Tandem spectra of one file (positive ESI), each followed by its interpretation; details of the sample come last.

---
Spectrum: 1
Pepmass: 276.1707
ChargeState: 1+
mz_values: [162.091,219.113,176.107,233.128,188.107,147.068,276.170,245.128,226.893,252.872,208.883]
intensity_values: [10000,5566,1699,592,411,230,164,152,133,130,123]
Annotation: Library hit: Physostigmine; C15H21N3O2; [M+H]+; CN=C(O)Oc1ccc2c(c1)C1(C)CCN(C)C1N2C. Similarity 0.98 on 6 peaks. RT 174 s.
Fragment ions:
- 162.091 = C10H12NO+
- 176.107 = C11H14NO+
- 188.107 = C12H14NO+ loss of C3H8N2O
- 219.113 = C12H15N2O2+ loss of C3H7N
- 233.128 = C13H17N2O2+ loss of C2H5N
- 245.128 = C14H17N2O2+ loss of CH5N
- 276.170 = precursor

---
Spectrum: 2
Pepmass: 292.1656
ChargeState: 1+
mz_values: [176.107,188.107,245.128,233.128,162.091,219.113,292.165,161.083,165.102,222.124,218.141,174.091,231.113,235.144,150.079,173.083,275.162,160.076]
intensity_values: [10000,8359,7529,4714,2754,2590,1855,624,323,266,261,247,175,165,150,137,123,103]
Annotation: The ion is C15H22N3O3+. Likely class: Indoles and derivatives. RT 175 s.
Fragment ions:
- 162.091 = C10H12NO+
- 176.107 = C11H14NO+
- 188.107 = C12H14NO+
- 219.113 = C12H15N2O2+ loss of C3H7NO
- 233.128 = C13H17N2O2+ loss of C2H5NO
- 245.128 = C14H17N2O2+ loss of CH5NO
- 292.165 = precursor

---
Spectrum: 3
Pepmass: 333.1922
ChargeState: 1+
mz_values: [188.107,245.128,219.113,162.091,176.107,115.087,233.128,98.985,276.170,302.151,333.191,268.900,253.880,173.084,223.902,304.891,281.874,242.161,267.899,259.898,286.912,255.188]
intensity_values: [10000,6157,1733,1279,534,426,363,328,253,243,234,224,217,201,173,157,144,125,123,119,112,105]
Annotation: The ion is C17H25N4O3+. Another ion of the same compound would help confirm this. RT 177 s.
Fragment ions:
- 115.087 = C5H11N2O+
- 162.091 = C10H12NO+
- 176.107 = C11H14NO+
- 188.107 = C12H14NO+
- 219.113 = C12H15N2O2+
- 245.128 = C14H17N2O2+ loss of C3H8N2O
- 333.191 = precursor

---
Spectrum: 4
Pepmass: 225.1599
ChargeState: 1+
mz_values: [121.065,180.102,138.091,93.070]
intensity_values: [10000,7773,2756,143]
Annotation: The ion is C12H21N2O2+. RT 180 s.
Fragment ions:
- 121.065 = C8H9O+
- 138.091 = C8H12NO+ loss of C4H9NO
- 180.102 = C10H14NO2+ loss of C2H7N
Structure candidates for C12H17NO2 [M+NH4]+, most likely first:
- 0.20 C4 0 N-Acyl Tyramine, CCCC(=O)NCCc1ccc(O)cc1
- 0.80 other

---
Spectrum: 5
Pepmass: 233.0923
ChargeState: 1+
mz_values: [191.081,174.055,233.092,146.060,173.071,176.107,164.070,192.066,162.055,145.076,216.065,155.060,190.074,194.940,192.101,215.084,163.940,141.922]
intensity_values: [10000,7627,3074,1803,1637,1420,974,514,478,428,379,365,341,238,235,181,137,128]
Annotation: Likely formula C12H12N2O3 ([M+H]+, ion C12H13N2O3+). RT 182 s.
Fragment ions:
- 145.076 = C9H9N2+ loss of C3H4O3
- 146.060 = C9H8NO+ loss of C3H5NO2
- 162.055 = C9H8NO2+ loss of C3H5NO
- 164.070 = C9H10NO2+ loss of C3H3NO
- 173.071 = C10H9N2O+ loss of C2H4O2
- 174.055 = C10H8NO2+ loss of C2H5NO
- 191.081 = C10H11N2O2+ loss of C2H2O
- 192.066 = C10H10NO3+ loss of C2H3N
- 233.092 = precursor

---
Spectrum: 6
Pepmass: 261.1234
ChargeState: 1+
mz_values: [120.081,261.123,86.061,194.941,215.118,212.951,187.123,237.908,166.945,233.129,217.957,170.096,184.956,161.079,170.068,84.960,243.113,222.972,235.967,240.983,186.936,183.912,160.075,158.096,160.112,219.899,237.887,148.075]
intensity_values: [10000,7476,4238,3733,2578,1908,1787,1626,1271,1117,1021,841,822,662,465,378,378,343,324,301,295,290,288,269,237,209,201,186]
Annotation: Likely formula C14H16N2O3 ([M+H]+, ion C14H17N2O3+). Likely class: Carboxylic acids and derivatives. RT 184 s.
Fragment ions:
- 86.061 = C4H8NO+
- 120.081 = C8H10N+
- 170.096 = C12H12N+ loss of C2H5NO3
- 187.123 = C12H15N2+ loss of C2H2O3
- 215.118 = C13H15N2O+ loss of CH2O2
- 233.129 = C13H17N2O2+ loss of CO
- 261.123 = precursor
Structure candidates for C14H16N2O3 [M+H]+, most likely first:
- 0.12 cyclo(-L-Phe-D-6-Hyp), O=C1C(Cc2ccccc2)N=C(O)C2(O)CCCN12
- 0.12 cyclo(Phe-4-Hyp), O=C1C(Cc2ccccc2)N=C(O)C2CC(O)CN12
- 0.03 3S-hydroxylcyclo(S-Pro-S-Phe), O=C1NC(Cc2ccccc2)C(=O)N2C(O)CCC12
- 0.73 other

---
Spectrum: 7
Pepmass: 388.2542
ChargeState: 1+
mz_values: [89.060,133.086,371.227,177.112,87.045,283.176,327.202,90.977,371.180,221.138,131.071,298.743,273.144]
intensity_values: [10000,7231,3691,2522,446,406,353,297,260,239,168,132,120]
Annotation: Octaethylene glycol, OCCOCCOCCOCCOCCOCCOCCOCCO; C16H34O9, [M+NH4]+. No standard was run. Likely class: Organooxygen compounds. RT 185 s.
Fragment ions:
- 87.045 = C4H7O2+
- 89.060 = C4H9O2+ (piece *CCOCCO)
- 133.086 = C6H13O3+ (piece *CCOCCOCCO)
- 177.112 = C8H17O4+ (piece *CCOCCOCCOCCO)
- 283.176 = C12H27O7+ (piece *OCCOCCOCCOCCOCCOCCO)
- 371.227 = C16H35O9+ loss of NH3
Structure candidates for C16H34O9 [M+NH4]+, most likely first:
- 0.91 Octaethylene glycol, OCCOCCOCCOCCOCCOCCOCCOCCO
- 0.09 other

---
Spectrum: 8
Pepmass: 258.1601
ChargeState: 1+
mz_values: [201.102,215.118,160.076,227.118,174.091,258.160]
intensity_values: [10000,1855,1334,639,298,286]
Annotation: Likely formula C15H19N3O ([M+H]+, ion C15H20N3O+). RT 186 s.
Fragment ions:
- 160.076 = C10H10NO+ loss of C5H10N2
- 201.102 = C12H13N2O+ loss of C3H7N
- 215.118 = C13H15N2O+ loss of C2H5N
- 227.118 = C14H15N2O+ loss of CH5N
- 258.160 = precursor

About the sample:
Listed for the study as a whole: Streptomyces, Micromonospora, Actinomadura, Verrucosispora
Mass spectrometer: Q Exactive
Preparation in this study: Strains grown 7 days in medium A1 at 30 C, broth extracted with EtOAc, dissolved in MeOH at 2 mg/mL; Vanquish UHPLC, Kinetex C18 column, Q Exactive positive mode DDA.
Sample metadata: method: Q Exactive, C18, positive mode; material: bacterial culture crude extract; time: 7 days; medium: medium A1; extract: ethyl acetate; strain: PTE-066
Study: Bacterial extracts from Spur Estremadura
